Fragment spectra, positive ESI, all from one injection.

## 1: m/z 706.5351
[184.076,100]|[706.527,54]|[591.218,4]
Fragments are those of a phosphatidylcholine. Mass fits PC 30:0, C38H76NO8P, as [M+H]+. Only the total of carbons and double bonds is known. tR 2.1 min.

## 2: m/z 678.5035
[184.074,100] (C5H15NO4P+)|[678.501,28]
C36H73NO8P+; most likely C36H72NO8P as [M+H]+. No structure assigned. Class: Glycerophospholipids. Confidence 1.00. tR 2.1 min.

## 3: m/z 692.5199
[184.074,100] (C5H15NO4P+)|[690.494,5]
[M+H]+ of PC 29:0, C37H74NO8P (rule-based lipid annotation). tR 2.1 min.

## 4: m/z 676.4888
[184.074,100] (C5H15NO4P+)|[86.098,2]|[125.000,2]|[361.135,2]|[474.208,2]|[497.236,2]
Level 3: PC 28:1 | C36H70NO8P | [M+H]+. tR 2.1 min.

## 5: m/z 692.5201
[184.074,100] (C5H15NO4P+)|[678.501,17]
C37H75NO8P+; most likely C37H74NO8P as [M+H]+. No structure assigned. Class: Glycerophospholipids. Confidence 0.98. tR 2.1 min.

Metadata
Sample origin: Haliotis discus hannai
MS platform: ABI Sciex 5600 TripleTOF
Acclimation: 30 °C for 62 days
Treatment: 31 °C acute heat for 3 hours
Material: hepatopancreas
Method: positive ion mode, HILIC
Sample: heat exposure: group H exposure to 31°C for 3hours; chromatography: HILIC; Acquity UPLC BEH Amide (100 x 2.1mm, 1.7µm)
Dataset: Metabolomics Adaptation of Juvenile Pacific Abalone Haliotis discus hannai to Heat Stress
